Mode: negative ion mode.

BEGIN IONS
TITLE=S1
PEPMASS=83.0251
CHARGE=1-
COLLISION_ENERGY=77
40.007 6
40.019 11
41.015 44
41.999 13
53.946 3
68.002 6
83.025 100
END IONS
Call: The ion is C3H3N2O-. Eluted at 19.6 min.
Peaks: 83.025 C3H3N2O- precursor; 68.002 C2N2O-•; 41.999 CNO- (C2H3N lost); 40.019 C2H2N- (HNCO lost)

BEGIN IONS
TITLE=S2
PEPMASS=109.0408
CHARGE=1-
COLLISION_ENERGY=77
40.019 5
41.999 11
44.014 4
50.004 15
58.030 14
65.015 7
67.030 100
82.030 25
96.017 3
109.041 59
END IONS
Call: C5H5N2O-; most likely C5H6N2O as [M-H]-. No structure assigned. Eluted at 19.6 min.
Peaks: 109.041 C5H5N2O- precursor; 82.030 C4H4NO- (HCN lost); 67.030 C3H3N2- (C2H2O lost); 65.015 C3HN2- (C2H4O lost); 50.004 C3N- (C2H5NO lost); 41.999 CNO- (C4H5N lost); 40.019 C2H2N- (C3H3NO lost)
Possible structures for C5H6N2O [M-H]- (probability): N-[(Z)-2-cyanoethenyl]acetamide, CC(=O)NC=CC#N 30%; N-(1-cyanoethenyl)acetamide, C=C(C#N)NC(C)=O 8%; not listed 62%

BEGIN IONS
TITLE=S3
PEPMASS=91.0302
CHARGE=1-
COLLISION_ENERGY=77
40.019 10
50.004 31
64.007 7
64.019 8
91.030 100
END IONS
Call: The ion is C5H3N2-. Eluted at 19.6 min.
Peaks: 91.030 C5H3N2- precursor; 64.019 C4H2N- (HCN lost); 64.007 C3N2-•; 50.004 C3N- (C2H3N lost)

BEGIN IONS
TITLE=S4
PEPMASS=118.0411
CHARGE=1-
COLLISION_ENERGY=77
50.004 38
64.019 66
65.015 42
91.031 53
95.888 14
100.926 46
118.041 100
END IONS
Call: C6H4N3-; most likely C6H5N3 as [M-H]-. No structure assigned. Eluted at 19.6 min.
Peaks: 118.041 C6H4N3- precursor; 91.031 C5H3N2- (HCN lost); 65.015 C3HN2- (C3H3N lost); 64.019 C4H2N- (C2H2N2 lost); 50.004 C3N- (C3H4N2 lost)
Possible structures for C6H5N3 [M-H]- (probability): 1H-imidazo[4,5-b]pyridine, c1cnc2nc[nH]c2c1 14%; not listed 86%

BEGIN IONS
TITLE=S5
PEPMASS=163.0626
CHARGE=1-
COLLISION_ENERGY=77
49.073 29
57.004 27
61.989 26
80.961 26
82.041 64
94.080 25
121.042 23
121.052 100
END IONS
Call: The ion is C7H7N4O-. Eluted at 19.6 min.
Peaks: 121.052 C5H5N4- (C2H2O lost); 121.042 C6H5N2O- (CH2N2 lost); 82.041 C3H4N3- (C4H3NO lost)

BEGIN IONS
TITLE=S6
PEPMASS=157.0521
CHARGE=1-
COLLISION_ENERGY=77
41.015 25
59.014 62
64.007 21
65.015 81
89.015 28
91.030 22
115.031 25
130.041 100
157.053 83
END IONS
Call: C8H5N4-; most likely C8H6N4 as [M-H]-. No structure assigned. Eluted at 19.6 min.
Peaks: 157.053 C8H5N4- precursor; 130.041 C7H4N3- (HCN lost); 91.030 C5H3N2- (C3H2N2 lost); 65.015 C3HN2- (C5H4N2 lost); 64.007 C3N2-•
Possible structures for C8H6N4 [M-H]- (probability): [3-(cyanoamino)phenyl]cyanamide, N#CNc1cccc(NC#N)c1 26%; 1H-benzimidazol-2-ylcyanamide, N#CNc1nc2ccccc2[nH]1 11%; 2-amino-3H-benzimidazole-5-carbonitrile, N#Cc1ccc2nc(N)[nH]c2c1 4%; [2-(cyanoamino)phenyl]cyanamide, N#CNc1ccccc1NC#N 4%; not listed 55%

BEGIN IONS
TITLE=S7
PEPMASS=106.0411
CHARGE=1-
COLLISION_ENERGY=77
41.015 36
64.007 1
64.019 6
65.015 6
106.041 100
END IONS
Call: C5H4N3-; most likely C5H5N3 as [M-H]-. No structure assigned. Eluted at 19.6 min.
Peaks: 106.041 C5H4N3- precursor; 65.015 C3HN2- (C2H3N lost); 64.019 C4H2N- (CH2N2 lost)
Possible structures for C5H5N3 [M-H]- (probability): 5-ethynyl-1H-imidazol-2-amine, C#Cc1cnc(N)[nH]1 10%; CC(CC#N)=NC#N (in silico) 4%; not listed 86%

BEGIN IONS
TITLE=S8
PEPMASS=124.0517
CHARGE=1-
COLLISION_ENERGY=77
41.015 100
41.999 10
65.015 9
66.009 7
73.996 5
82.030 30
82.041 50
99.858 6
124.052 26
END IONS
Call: The ion is C5H6N3O-. Eluted at 19.6 min.
Peaks: 124.052 C5H6N3O- precursor; 82.041 C3H4N3- (C2H2O lost); 82.030 C4H4NO- (CH2N2 lost); 65.015 C3HN2- (C2H5NO lost); 41.999 CNO- (C4H6N2 lost)

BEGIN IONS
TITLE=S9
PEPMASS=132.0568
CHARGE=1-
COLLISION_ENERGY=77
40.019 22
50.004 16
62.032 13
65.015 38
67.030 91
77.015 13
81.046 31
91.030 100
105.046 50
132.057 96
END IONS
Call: C7H6N3-; most likely C7H7N3 as [M-H]-. No structure assigned. Eluted at 19.6 min.
Peaks: 132.057 C7H6N3- precursor; 105.046 C6H5N2- (HCN lost); 91.030 C5H3N2- (C2H3N lost); 77.015 C4HN2- (C3H5N lost); 67.030 C3H3N2- (C4H3N lost); 65.015 C3HN2- (C4H5N lost); 50.004 C3N- (C4H6N2 lost); 40.019 C2H2N- (C5H4N2 lost)
Possible structures for C7H7N3 [M-H]- (probability): imidazo[1,2-a]pyridin-5-amine, Nc1cccc2nccn12 9%; 1-(1H-pyrrol-2-yl)imidazole, c1c[nH]c(-n2ccnc2)c1 8%; 1-(1H-pyrrol-3-yl)imidazole, c1cn(-c2cc[nH]c2)cn1 3%; not listed 80%

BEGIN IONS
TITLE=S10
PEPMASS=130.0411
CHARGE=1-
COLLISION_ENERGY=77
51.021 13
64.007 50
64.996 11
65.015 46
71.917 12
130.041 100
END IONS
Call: C7H4N3-; most likely C7H5N3 as [M-H]-. No structure assigned. Eluted at 19.6 min.
Peaks: 130.041 C7H4N3- precursor; 65.015 C3HN2- (C4H3N lost); 64.007 C3N2-•

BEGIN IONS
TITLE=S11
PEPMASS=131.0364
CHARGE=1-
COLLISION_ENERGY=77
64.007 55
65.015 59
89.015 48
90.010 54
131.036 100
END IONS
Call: The ion is C6H3N4-. Likely class: Organonitrogen compounds. Eluted at 19.6 min.
Peaks: 131.036 C6H3N4- precursor; 90.010 C4N3- (C2H3N lost); 65.015 C3HN2- (C3H2N2 lost); 64.007 C3N2-•

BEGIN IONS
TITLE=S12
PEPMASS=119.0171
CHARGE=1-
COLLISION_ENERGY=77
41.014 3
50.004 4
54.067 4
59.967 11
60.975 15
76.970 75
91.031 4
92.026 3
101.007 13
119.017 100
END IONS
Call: Tentative composition C4H7O2S-. Likely class: Sulfonyls. Eluted at 19.7 min.
Peaks: 119.017 C4H7O2S- precursor; 101.007 C4H5OS- (H2O lost); 76.970 CHO2S- (C3H6 lost); 60.975 CHOS- (C3H6O lost)

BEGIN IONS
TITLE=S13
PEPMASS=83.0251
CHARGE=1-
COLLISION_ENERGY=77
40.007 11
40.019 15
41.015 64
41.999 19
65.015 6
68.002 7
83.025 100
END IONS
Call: The ion is C3H3N2O-. Eluted at 19.7 min.
Peaks: 83.025 C3H3N2O- precursor; 68.002 C2N2O-•; 65.015 C3HN2- (H2O lost); 41.999 CNO- (C2H3N lost); 40.019 C2H2N- (HNCO lost)

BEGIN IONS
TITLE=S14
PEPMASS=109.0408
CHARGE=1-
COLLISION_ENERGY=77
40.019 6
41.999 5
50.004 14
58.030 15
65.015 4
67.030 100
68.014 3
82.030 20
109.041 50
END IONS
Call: C5H5N2O-; most likely C5H6N2O as [M-H]-. No structure assigned. Eluted at 19.7 min.
Peaks: 109.041 C5H5N2O- precursor; 82.030 C4H4NO- (HCN lost); 67.030 C3H3N2- (C2H2O lost); 50.004 C3N- (C2H5NO lost); 41.999 CNO- (C4H5N lost); 40.019 C2H2N- (C3H3NO lost)
Possible structures for C5H6N2O [M-H]- (probability): N-[(Z)-2-cyanoethenyl]acetamide, CC(=O)NC=CC#N 30%; N-(1-cyanoethenyl)acetamide, C=C(C#N)NC(C)=O 8%; not listed 62%

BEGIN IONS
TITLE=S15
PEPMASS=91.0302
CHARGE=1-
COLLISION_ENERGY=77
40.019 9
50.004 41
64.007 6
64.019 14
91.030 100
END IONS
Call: The ion is C5H3N2-. Eluted at 19.7 min.
Peaks: 91.030 C5H3N2- precursor; 64.019 C4H2N- (HCN lost); 64.007 C3N2-•; 50.004 C3N- (C2H3N lost)

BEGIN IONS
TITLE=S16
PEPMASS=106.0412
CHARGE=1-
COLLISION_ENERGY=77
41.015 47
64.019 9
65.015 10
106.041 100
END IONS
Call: C5H4N3-; most likely C5H5N3 as [M-H]-. No structure assigned. Eluted at 19.7 min.
Peaks: 106.041 C5H4N3- precursor; 65.015 C3HN2- (C2H3N lost); 64.019 C4H2N- (CH2N2 lost)
Possible structures for C5H5N3 [M-H]- (probability): 5-ethynyl-1H-imidazol-2-amine, C#Cc1cnc(N)[nH]1 10%; CC(CC#N)=NC#N (in silico) 4%; not listed 86%

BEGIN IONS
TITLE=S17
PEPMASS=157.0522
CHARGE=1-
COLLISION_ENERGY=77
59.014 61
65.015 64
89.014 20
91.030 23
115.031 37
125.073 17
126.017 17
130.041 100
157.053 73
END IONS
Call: C8H5N4-; most likely C8H6N4 as [M-H]-. No structure assigned. Eluted at 19.7 min.
Peaks: 157.053 C8H5N4- precursor; 130.041 C7H4N3- (HCN lost); 91.030 C5H3N2- (C3H2N2 lost); 65.015 C3HN2- (C5H4N2 lost)
Possible structures for C8H6N4 [M-H]- (probability): [3-(cyanoamino)phenyl]cyanamide, N#CNc1cccc(NC#N)c1 6%; [2-(cyanoamino)phenyl]cyanamide, N#CNc1ccccc1NC#N 6%; quinoxaline-2,3-diimine, N=C1N=c2ccccc2=NC1=N 5%; [4-(cyanoamino)phenyl]cyanamide, N#CNc1ccc(NC#N)cc1 4%; not listed 79%

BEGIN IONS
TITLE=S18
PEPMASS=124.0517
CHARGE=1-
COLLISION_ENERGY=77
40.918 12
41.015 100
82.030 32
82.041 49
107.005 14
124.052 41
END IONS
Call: The ion is C5H6N3O-. Eluted at 19.7 min.
Peaks: 124.052 C5H6N3O- precursor; 82.041 C3H4N3- (C2H2O lost); 82.030 C4H4NO- (CH2N2 lost)

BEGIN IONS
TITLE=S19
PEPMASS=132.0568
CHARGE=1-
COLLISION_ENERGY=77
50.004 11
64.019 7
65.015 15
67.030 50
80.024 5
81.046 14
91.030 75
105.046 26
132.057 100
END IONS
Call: The ion is C7H6N3-. Eluted at 19.7 min.
Peaks: 132.057 C7H6N3- precursor; 105.046 C6H5N2- (HCN lost); 91.030 C5H3N2- (C2H3N lost); 67.030 C3H3N2- (C4H3N lost); 65.015 C3HN2- (C4H5N lost); 64.019 C4H2N- (C3H4N2 lost); 50.004 C3N- (C4H6N2 lost)

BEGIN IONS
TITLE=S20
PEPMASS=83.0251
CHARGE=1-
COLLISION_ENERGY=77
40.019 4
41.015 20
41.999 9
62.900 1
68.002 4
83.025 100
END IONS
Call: The ion is C3H3N2O-. Eluted at 19.7 min.
Peaks: 83.025 C3H3N2O- precursor; 68.002 C2N2O-•; 41.999 CNO- (C2H3N lost); 40.019 C2H2N- (HNCO lost)

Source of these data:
Mass spectrometer: Thermo Orbitrap Exploris 240
This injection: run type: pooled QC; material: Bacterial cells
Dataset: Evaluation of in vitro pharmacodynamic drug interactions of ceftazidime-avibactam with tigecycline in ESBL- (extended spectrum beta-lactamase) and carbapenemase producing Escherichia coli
